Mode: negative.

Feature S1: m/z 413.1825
59.014 : 98 = C2H3O2-;
69.033 : 10;
71.014 : 51 = C3H3O2-;
72.993 : 6;
73.029 : 5 = C3H5O2-;
83.014 : 4 = C4H3O2-;
85.030 : 15 = C4H5O2-;
89.025 : 36 = C3H5O3-;
95.014 : 4 = C5H3O2-;
97.030 : 21;
101.025 : 30 = C4H5O3-;
113.025 : 17 = C5H5O3-;
119.035 : 16 = C4H7O4-;
134.038 : 7;
149.061 : 5;
159.118 : 5 = C12H15-;
233.119 : 15 = C14H17O3-;
413.182 : 100 = C20H29O9- (precursor)
Annotation: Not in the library, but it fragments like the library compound (CC(C=CC1(O)C2(C)COC1(C)CC(OC1OC(CO)C(O)C(O)C1O)C2)=CC(=O)O) offset by -30.0106 = -CH2O. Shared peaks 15, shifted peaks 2. That gives C20H30O9 ([M-H]-). Treat the relationship as a lead only. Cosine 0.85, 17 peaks. Collision energy 27.5.

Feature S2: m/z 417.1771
59.014 : 100 = C2H3O2-;
71.014 : 28 = C3H3O2-;
73.030 : 5 = C3H5O2-;
83.014 : 2;
85.030 : 7 = C4H5O2-;
87.009 : 3;
89.025 : 22 = C3H5O3-;
99.009 : 2;
101.025 : 17 = C4H5O3-;
113.025 : 12 = C5H5O3-;
119.035 : 11 = C4H7O4-;
143.035 : 3;
161.046 : 17 = C6H9O5-;
177.092 : 5 = C11H13O2-;
179.056 : 4 = C6H11O6-;
357.157 : 15 = C17H25O8-;
358.156 : 2;
417.176 : 3 = C19H29O10- (precursor)
Annotation: The ion is C19H29O10-. Collision energy 27.5.

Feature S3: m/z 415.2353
61.988 : 45;
85.041 : 8 = C3H5N2O-;
101.072 : 9 = C4H9N2O-;
112.028 : 7 = C4H4N2O2-•;
113.036 : 10 = C4H5N2O2-;
141.067 : 31 = C6H9N2O2-;
141.103 : 5 = C7H13N2O-;
143.119 : 15 = C7H15N2O-;
146.062 : 5 = C9H8NO-;
156.078 : 8 = C6H10N3O2-;
169.098 : 6 = C8H13N2O2-;
217.099 : 10 = C12H13N2O2-;
228.172 : 34 = C11H22N3O2-;
265.168 : 7 = C13H21N4O2-;
271.108 : 12;
273.161 : 14 = C16H21N2O2-;
371.246 : 11 = C21H31N4O2-;
415.236 : 100 = C22H31N4O4- (precursor)
Annotation: The ion is C22H31N4O4-. Class: Carboxylic acids and derivatives. Collision energy 27.5.

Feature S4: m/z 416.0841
59.014 : 27 = C2H3O2-;
61.988 : 100;
71.014 : 15 = C3H3O2-;
74.025 : 11 = C2H4NO2-;
85.030 : 15 = C4H5O2-;
89.024 : 12 = C3H5O3-;
93.035 : 17 = C6H5O-;
123.045 : 11 = C7H7O2-;
135.045 : 56 = C8H7O2-;
136.049 : 13;
167.035 : 24 = C8H7O4-;
173.046 : 72 = C7H9O5-;
179.035 : 62 = C9H7O4-;
180.039 : 15;
191.056 : 56 = C7H11O6-;
249.062 : 14 = C9H13O8-;
254.075 : 15;
353.087 : 37
Annotation: The ion is C16H18NO12-. Collision energy 27.5.

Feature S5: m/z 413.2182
57.034 : 2 = C3H5O-;
59.014 : 21 = C2H3O2-;
61.988 : 27;
71.014 : 27 = C3H3O2-;
73.030 : 8 = C3H5O2-;
83.014 : 3 = C4H3O2-;
85.030 : 14 = C4H5O2-;
89.025 : 7 = C3H5O3-;
99.009 : 5 = C4H3O3-;
101.024 : 12 = C4H5O3-;
113.025 : 10 = C5H5O3-;
125.025 : 2 = C6H5O3-;
151.003 : 4;
235.170 : 8;
251.165 : 4 = C15H23O3-;
328.221 : 2;
381.099 : 3;
413.218 : 100 = C21H33O8- (precursor)
Annotation: The ion is C21H33O8-. Class: Prenol lipids. Collision energy 27.5.

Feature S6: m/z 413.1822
59.014 : 94 = C2H3O2-;
63.024 : 9;
71.014 : 100 = C3H3O2-;
72.993 : 8 = C2HO3-;
73.030 : 16 = C3H5O2-;
83.014 : 9 = C4H3O2-;
85.030 : 34 = C4H5O2-;
87.009 : 13 = C3H3O3-;
89.025 : 66 = C3H5O3-;
93.035 : 13;
101.025 : 43 = C4H5O3-;
113.025 : 33 = C5H5O3-;
119.035 : 24 = C4H7O4-;
119.050 : 36;
145.051 : 15 = C6H9O4-;
161.046 : 17 = C6H9O5-;
233.119 : 11;
235.083 : 12
Annotation: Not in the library, but it fragments like 2-[1-hydroxy-1-(4-methoxyphenyl)propan-2-yl]oxy-6-(hydroxymethyl)oxane-3,4,5-triol (COc1ccc(C(O)C(C)OC2OC(CO)C(O)C(O)C2O)cc1) offset by +70.0419 = +C4H6O. 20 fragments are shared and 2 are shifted. That gives C20H30O9 ([M-H]-). The link is tentative. Collision energy 27.5.

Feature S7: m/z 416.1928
59.014 : 41 = C2H3O2-;
71.014 : 7 = C3H3O2-;
84.046 : 4 = C4H6NO-;
85.030 : 5 = C4H5O2-;
100.077 : 6 = C5H10NO-;
102.056 : 60 = C4H8NO2-;
113.025 : 5 = C5H5O3-;
128.036 : 100 = C5H6NO3-;
144.067 : 9 = C6H10NO3-;
146.046 : 23 = C5H8NO4-;
170.046 : 8 = C7H8NO4-;
188.057 : 7 = C7H10NO5-;
225.150 : 5 = C13H21O3-;
227.129 : 15 = C12H19O4-;
269.139 : 5 = C14H21O5-;
287.151 : 25 = C14H23O6-;
398.182 : 8 = C19H28NO8-;
416.193 : 77 = C19H30NO9- (precursor)
Annotation: The ion is C19H30NO9-. Class: Carboxylic acids and derivatives. Collision energy 27.5.

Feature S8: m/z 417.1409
59.014 : 39 = C2H3O2-;
93.035 : 2;
99.009 : 1;
122.037 : 1;
128.036 : 1;
137.025 : 4 = C7H5O3-;
150.032 : 55 = C8H6O3-•;
151.036 : 2;
162.032 : 1;
165.056 : 48 = C9H9O3-;
166.059 : 2;
177.056 : 1;
180.043 : 13 = C9H8O4-•;
181.051 : 1;
195.066 : 100 = C10H11O4-;
196.069 : 4;
224.033 : 2;
239.057 : 2
Annotation: Ion formula probably C18H25O11-. Collision energy 27.5.

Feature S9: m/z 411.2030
59.014 : 100 = C2H3O2-;
61.988 : 2;
71.014 : 20 = C3H3O2-;
73.030 : 12 = C3H5O2-;
83.014 : 3;
83.050 : 3;
85.030 : 5 = C4H5O2-;
87.009 : 1;
89.024 : 9 = C3H5O3-;
95.014 : 2;
101.025 : 15 = C4H5O3-;
113.025 : 9 = C5H5O3-;
119.035 : 4 = C4H7O4-;
127.040 : 2;
131.035 : 1;
137.097 : 6 = C9H13O-;
161.045 : 2;
189.129 : 2
Annotation: Ion C21H31O8-, likely [M-H]- of C21H32O8; structure open. Collision energy 27.5.
Possible structures for C21H32O8 [M-H]- (probability): CC(=O)OCC1OC(OC(C)C=CC2C(C)=CC(=O)CC2(C)C)C(O)C(O)C1O 0.29 | CC(=O)OC1C(OC(C)C=CC2C(C)=CC(=O)CC2(C)C)OC(CO)C(O)C1O (in silico) 0.03 | not listed 0.68

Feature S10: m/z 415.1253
59.014 : 7 = C2H3O2-;
71.014 : 6 = C3H3O2-;
74.025 : 4;
88.040 : 19;
115.088 : 6;
134.038 : 8;
135.045 : 82 = C8H7O2-;
137.025 : 4 = C7H5O3-;
146.037 : 6;
178.027 : 6;
179.035 : 100 = C9H7O4-;
179.070 : 9;
180.039 : 4;
253.072 : 80 = C12H13O6-;
254.075 : 5;
380.183 : 15;
397.208 : 5;
415.127 : 10 = C18H23O11- (precursor)
Annotation: Ion C18H23O11-, likely [M-H]- of C18H24O11; structure open. Collision energy 27.5.
Possible structures for C18H24O11 [M-H]- (probability): Regaloside C, O=C(C=Cc1ccc(O)c(O)c1)OCC(O)COC1OC(CO)C(O)C(O)C1O 0.14 | O=C(C=Cc1ccc(O)c(O)c1)OC1C(O)C(CO)OC(OCC(O)CO)C1O 0.08 | Regaloside K, O=C(C=Cc1ccc(O)c(O)c1)OCC(CO)OC1OC(CO)C(O)C(O)C1O 0.07 | O=C(C=Cc1ccc(O)c(O)c1)OCC1OC(OCC(O)CO)C(O)C(O)C1O 0.07 | not listed 0.64

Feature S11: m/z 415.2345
57.035 : 6 = C3H5O-;
59.014 : 100 = C2H3O2-;
71.014 : 65 = C3H3O2-;
73.030 : 12 = C3H5O2-;
83.014 : 7 = C4H3O2-;
85.030 : 19 = C4H5O2-;
89.025 : 53 = C3H5O3-;
101.025 : 47 = C4H5O3-;
113.025 : 25 = C5H5O3-;
119.035 : 26 = C4H7O4-;
129.020 : 8 = C5H5O4-;
137.025 : 5 = C7H5O3-;
147.030 : 13 = C5H7O5-;
161.046 : 10 = C6H9O5-;
167.108 : 6 = C10H15O2-;
211.098 : 9 = C11H15O4-;
267.124 : 8 = C14H19O5-;
285.135 : 8 = C14H21O6-
Annotation: Ion C21H35O8-, likely [M-H]- of C21H36O8; structure open. Class: Prenol lipids. Collision energy 27.5.

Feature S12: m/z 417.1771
59.014 : 100 = C2H3O2-;
71.014 : 35 = C3H3O2-;
73.030 : 7 = C3H5O2-;
83.014 : 3;
85.030 : 9 = C4H5O2-;
87.009 : 3;
89.025 : 27 = C3H5O3-;
95.014 : 3;
99.009 : 3;
101.025 : 18 = C4H5O3-;
113.025 : 16 = C5H5O3-;
119.035 : 10 = C4H7O4-;
143.035 : 3;
161.046 : 21 = C6H9O5-;
177.093 : 4 = C11H13O2-;
179.056 : 6 = C6H11O6-;
357.156 : 20 = C17H25O8-;
417.175 : 4 = C19H29O10- (precursor)
Annotation: The ion is C19H29O10-. Collision energy 27.5.

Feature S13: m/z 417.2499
55.019 : 6 = C3H3O-;
57.035 : 5 = C3H5O-;
59.014 : 50 = C2H3O2-;
71.014 : 100 = C3H3O2-;
73.030 : 26 = C3H5O2-;
83.014 : 13 = C4H3O2-;
85.030 : 40 = C4H5O2-;
87.009 : 4;
89.025 : 28 = C3H5O3-;
95.014 : 8 = C5H3O2-;
99.009 : 13 = C4H3O3-;
101.025 : 60 = C4H5O3-;
113.025 : 42 = C5H5O3-;
119.035 : 13 = C4H7O4-;
143.035 : 5 = C6H7O4-;
159.030 : 8 = C6H7O5-;
161.046 : 45 = C6H9O5-;
417.250 : 21 = C21H37O8- (precursor)
Annotation: The ion is C21H37O8-. Class: Prenol lipids. Collision energy 27.5.

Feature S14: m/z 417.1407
59.014 : 87 = C2H3O2-;
71.014 : 62 = C3H3O2-;
72.993 : 7 = C2HO3-;
73.030 : 9 = C3H5O2-;
85.030 : 14 = C4H5O2-;
87.009 : 10 = C3H3O3-;
89.025 : 100 = C3H5O3-;
101.025 : 46 = C4H5O3-;
113.025 : 17 = C5H5O3-;
119.035 : 13 = C4H7O4-;
131.035 : 32 = C5H7O4-;
137.024 : 5 = C7H5O3-;
149.046 : 69 = C5H9O5-;
166.027 : 7;
179.071 : 7 = C10H11O3-;
181.051 : 20 = C9H9O4-;
191.056 : 14 = C7H11O6-;
237.114 : 5 = C13H17O4-
Annotation: Ion C18H25O11-, likely [M-H]- of C18H26O11; structure open. Collision energy 27.5.
Possible structures for C18H26O11 [M-H]- (probability): OCC1(O)COC(OCC2OC(OCc3ccc(O)cc3)C(O)C(O)C2O)C1O 0.49 | OCC1(O)COC(OCC2OC(OCc3ccccc3O)C(O)C(O)C2O)C1O (in silico) 0.03 | not listed 0.48

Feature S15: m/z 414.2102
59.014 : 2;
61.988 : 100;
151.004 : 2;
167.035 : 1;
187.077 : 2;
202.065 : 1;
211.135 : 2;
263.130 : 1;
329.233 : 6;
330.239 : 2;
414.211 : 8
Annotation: No annotation. Collision energy 27.5.

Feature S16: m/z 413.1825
55.019 : 6 = C3H3O-;
57.035 : 5 = C3H5O-;
59.014 : 100 = C2H3O2-;
71.014 : 57 = C3H3O2-;
73.030 : 12 = C3H5O2-;
85.030 : 21 = C4H5O2-;
89.025 : 22 = C3H5O3-;
93.035 : 12 = C6H5O-;
95.014 : 5 = C5H3O2-;
99.009 : 6 = C4H3O3-;
101.024 : 33 = C4H5O3-;
113.025 : 24 = C5H5O3-;
119.035 : 9 = C4H7O4-;
119.051 : 14 = C8H7O-;
137.061 : 6 = C8H9O2-;
145.066 : 8 = C10H9O-;
159.030 : 5 = C6H7O5-;
161.046 : 25 = C6H9O5-
Annotation: Ion C20H29O9-, likely [M-H]- of C20H30O9; structure open. Collision energy 27.5.

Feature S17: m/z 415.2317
69.046 : 3;
69.050 : 5;
74.991 : 8 = C2H3OS-;
77.007 : 67 = C2H5OS-;
78.010 : 1;
147.082 : 2;
149.097 : 2;
163.114 : 2;
187.113 : 2;
280.148 : 1;
307.172 : 1;
309.222 : 1;
337.218 : 100 = C23H29O2-;
338.221 : 14;
415.234 : 8 = C25H35O3S- (precursor)
Annotation: The ion is C25H35O3S-. Collision energy 27.5.

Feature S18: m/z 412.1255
68.973 : 5;
100.004 : 100 = C3H2NO3-;
118.030 : 7 = C7H4NO-;
119.050 : 13 = C8H7O-;
134.038 : 38 = C8H6O2-•;
144.046 : 9 = C9H6NO-;
149.061 : 44 = C9H9O2-;
160.017 : 4;
162.056 : 11 = C9H8NO2-;
163.040 : 13 = C9H7O3-;
175.040 : 7 = C10H7O3-;
188.036 : 17 = C10H6NO3-;
190.051 : 8 = C10H8NO3-;
191.059 : 16 = C10H9NO3-•;
206.083 : 6 = C11H12NO3-;
250.072 : 75 = C12H12NO5-;
251.078 : 5;
412.125 : 19 = C18H22NO10- (precursor)
Annotation: Ion C18H22NO10-, likely [M-H]- of C18H23NO10; structure open. Collision energy 27.5.

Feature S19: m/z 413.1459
59.014 : 32 = C2H3O2-;
71.014 : 34 = C3H3O2-;
85.030 : 16 = C4H5O2-;
89.024 : 22 = C3H5O3-;
101.025 : 14 = C4H5O3-;
105.035 : 90 = C7H5O-;
113.025 : 11 = C5H5O3-;
133.030 : 15 = C8H5O2-;
135.046 : 11 = C8H7O2-;
154.999 : 13;
161.025 : 92 = C9H5O3-;
162.033 : 36 = C9H6O3-•;
176.048 : 79 = C10H8O3-•;
177.056 : 34 = C10H9O3-;
179.035 : 17 = C9H7O4-;
191.071 : 60 = C11H11O3-;
194.058 : 10 = C10H10O4-•;
209.082 : 100 = C11H13O4-
Annotation: Ion C19H25O10-, likely [M-H]- of C19H26O10; structure open. Collision energy 27.5.
Possible structures for C19H26O10 [M-H]- (probability): COc1cc(C=CCO)cc(OC)c1OC1OC(CO)C(O)C(OC(C)=O)C1O (in silico) 0.07 | COc1cc(C=CCOC2OC(CO)C(O)C(O)C2O)cc(OC)c1OC(C)=O 0.06 | not listed 0.87

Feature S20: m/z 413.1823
58.006 : 5;
59.014 : 100 = C2H3O2-;
71.014 : 65 = C3H3O2-;
72.993 : 7 = C2HO3-;
73.030 : 8 = C3H5O2-;
83.014 : 6 = C4H3O2-;
85.030 : 18 = C4H5O2-;
89.025 : 60 = C3H5O3-;
95.014 : 6 = C5H3O2-;
97.030 : 6 = C5H5O2-;
101.025 : 40 = C4H5O3-;
113.025 : 31 = C5H5O3-;
119.035 : 24 = C4H7O4-;
129.056 : 5 = C6H9O3-;
159.118 : 5 = C12H15-;
161.046 : 9 = C6H9O5-;
233.119 : 27 = C14H17O3-;
413.180 : 26 = C20H29O9- (precursor)
Annotation: Ion C20H29O9-, likely [M-H]- of C20H30O9; structure open. Collision energy 27.5.

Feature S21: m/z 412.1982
59.014 : 100 = C2H3O2-;
71.014 : 60 = C3H3O2-;
89.025 : 52 = C3H5O3-;
101.024 : 41 = C4H5O3-;
113.025 : 34 = C5H5O3-;
129.067 : 23;
140.862 : 22;
201.087 : 20;
266.152 : 41 = C15H22O4-•;
347.179 : 71;
368.284 : 23
Annotation: The ion is C20H30NO8-. Collision energy 27.5.

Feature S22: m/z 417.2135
59.014 : 100 = C2H3O2-;
71.014 : 29 = C3H3O2-;
73.030 : 6 = C3H5O2-;
83.014 : 4 = C4H3O2-;
85.030 : 8 = C4H5O2-;
87.009 : 6 = C3H3O3-;
89.025 : 31 = C3H5O3-;
101.025 : 21 = C4H5O3-;
113.025 : 12 = C5H5O3-;
119.035 : 5 = C4H7O4-;
131.035 : 10 = C5H7O4-;
147.030 : 9 = C5H7O5-;
149.046 : 11 = C5H9O5-;
191.057 : 6 = C7H11O6-;
225.150 : 5 = C13H21O3-;
227.129 : 11 = C12H19O4-;
287.150 : 7;
375.205 : 5
Annotation: Ion C20H33O9-, likely [M-H]- of C20H34O9; structure open. Collision energy 27.5.

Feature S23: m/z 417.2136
59.014 : 100 = C2H3O2-;
60.017 : 1;
71.014 : 8 = C3H3O2-;
73.030 : 2;
83.014 : 2;
85.030 : 3;
89.025 : 3;
99.009 : 1;
101.024 : 4 = C4H5O3-;
113.025 : 4;
119.035 : 1;
122.075 : 1;
147.029 : 1;
161.046 : 2;
193.150 : 1
Annotation: Formula only (level 4): ion C20H33O9-; adduct uncertain. Collision energy 27.5.

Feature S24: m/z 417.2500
55.019 : 5 = C3H3O-;
59.014 : 60 = C2H3O2-;
71.014 : 100 = C3H3O2-;
72.993 : 5 = C2HO3-;
73.030 : 25 = C3H5O2-;
83.014 : 10 = C4H3O2-;
85.030 : 38 = C4H5O2-;
89.025 : 35 = C3H5O3-;
95.014 : 8 = C5H3O2-;
99.009 : 10 = C4H3O3-;
101.025 : 67 = C4H5O3-;
113.025 : 40 = C5H5O3-;
119.035 : 15 = C4H7O4-;
143.035 : 5 = C6H7O4-;
159.030 : 7 = C6H7O5-;
161.046 : 43 = C6H9O5-;
179.056 : 5 = C6H11O6-;
417.250 : 32 = C21H37O8- (precursor)
Annotation: The ion is C21H37O8-. Class: Prenol lipids. Collision energy 27.5.

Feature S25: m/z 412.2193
59.014 : 3;
71.014 : 3;
85.030 : 1;
101.025 : 2;
113.024 : 1;
130.088 : 100 = C6H12NO2-;
131.091 : 4;
161.045 : 1;
251.114 : 1;
281.125 : 3;
308.978 : 1
Annotation: The ion is best explained as C17H34NO10-. Collision energy 27.5.

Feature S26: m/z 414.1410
59.014 : 10 = C2H3O2-;
146.038 : 47 = C9H6O2-•;
161.061 : 16 = C10H9O2-;
164.048 : 32 = C9H8O3-•;
174.887 : 4;
179.072 : 100 = C10H11O3-;
281.201 : 5
Annotation: Level 4: C18H25NO10 | [M-H]-. Collision energy 27.5.

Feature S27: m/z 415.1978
59.014 : 53 = C2H3O2-;
65.040 : 19 = C5H5-;
71.014 : 62 = C3H3O2-;
85.030 : 17 = C4H5O2-;
89.025 : 32 = C3H5O3-;
91.055 : 15 = C7H7-;
93.035 : 100 = C6H5O-;
101.025 : 24 = C4H5O3-;
107.050 : 16 = C7H7O-;
113.025 : 19 = C5H5O3-;
119.050 : 91 = C8H7O-;
121.066 : 13 = C8H9O-;
137.061 : 34 = C8H9O2-;
145.087 : 31 = C7H13O3-;
161.046 : 12 = C6H9O5-;
217.123 : 18 = C14H17O2-;
235.134 : 45 = C14H19O3-;
253.145 : 51 = C14H21O4-
Annotation: Ion C20H31O9-, likely [M-H]- of C20H32O9; structure open. Collision energy 27.5.

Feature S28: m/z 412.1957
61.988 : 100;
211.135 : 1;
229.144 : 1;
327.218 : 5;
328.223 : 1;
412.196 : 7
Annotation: Unassigned. Collision energy 27.5.

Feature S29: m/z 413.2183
59.014 : 100 = C2H3O2-;
68.904 : 1;
71.014 : 8 = C3H3O2-;
73.029 : 3;
83.014 : 2;
85.030 : 5 = C4H5O2-;
89.024 : 2;
95.014 : 1;
99.009 : 1;
101.025 : 5 = C4H5O3-;
113.025 : 4;
159.807 : 1;
161.046 : 1;
225.027 : 1;
235.170 : 2;
251.165 : 1;
413.219 : 16 = C21H33O8- (precursor)
Annotation: The ion is C21H33O8-. Collision energy 27.5.

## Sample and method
Organism listed for the study: Platycodon grandiflorus
Mass spectrometer: Q Exactive
Dataset: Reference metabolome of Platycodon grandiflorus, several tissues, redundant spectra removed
